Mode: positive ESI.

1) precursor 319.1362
1. 115.037=10 "C3H8NaO3+"
2. 227.089=100 "C9H16NaO5+ loss of C3H8O3"
3. 228.093=5
4. 319.136=58 "precursor"
Assignment: Likely formula C12H24O8 ([M+Na]+, ion C12H24NaO8+). Retention time: 32 s.

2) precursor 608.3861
1. 55.961=3
2. 70.065=21
3. 72.081=5
4. 84.044=4
5. 84.081=7
6. 86.097=9
7. 87.044=5 "C4H7O2+"
8. 89.060=100 "C4H9O2+"
9. 131.071=6 "C6H11O3+"
10. 133.086=58 "C6H13O3+"
11. 177.113=9 "C8H17O4+"
12. 212.126=4
13. 251.134=5
14. 299.313=4
15. 353.010=5
16. 492.141=6
17. 535.711=5
Assignment: Composition C26H58NO14+; not identified further. Likely class: Organooxygen compounds. Retention time: 183 s.

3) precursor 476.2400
1. 70.065=3
2. 72.081=3
3. 81.899=2
4. 86.097=25 "C5H12N+"
5. 104.107=100 "C5H14NO+"
6. 146.982=19 "C2H5NaO4P+"
7. 243.061=3
8. 293.171=8
9. 417.166=49 "C17H31NaO8P+ loss of C3H9N"
10. 476.239=4 "precursor"
Assignment: Likely formula C20H40NO8P ([M+Na]+, ion C20H40NNaO8P+). Likely class: Glycerophospholipids. Retention time: 214 s.

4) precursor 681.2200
1. 56.050=35 "C3H6N+"
2. 61.011=15 "C2H5S+"
3. 69.070=6 "C5H9+"
4. 70.029=6 "C3H4NO+"
5. 70.065=29 "C4H8N+"
6. 72.081=13 "C4H10N+"
7. 74.060=35 "C3H8NO+"
8. 76.022=10 "C2H6NS+"
9. 84.045=69 "C4H6NO+"
10. 84.081=54 "C5H10N+"
11. 86.097=100 "C5H12N+"
12. 87.055=21 "C3H7N2O+"
13. 88.039=8 "C3H6NO2+"
14. 101.071=9 "C4H9N2O+"
15. 102.055=37 "C4H8NO2+"
16. 104.053=25 "C4H10NS+"
17. 110.071=7 "C5H8N3+"
18. 120.081=30 "C8H10N+"
19. 129.102=56 "C6H13N2O+"
20. 136.076=6 "C8H10NO+"
21. 146.064=8 "C6H12NOS+"
22. 187.145=11 "C9H19N2O2+"
Assignment: Formula only (level 4): C26H41N4O13PS, [M+H]+. Retention time: 244 s.

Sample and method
Species: Mus musculus
MS platform: Q Exactive
Extract: methanol-water (1:1)
Material: liver
Method: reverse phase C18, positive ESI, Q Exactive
Study: ABX 3D Mouse Plates 1-16
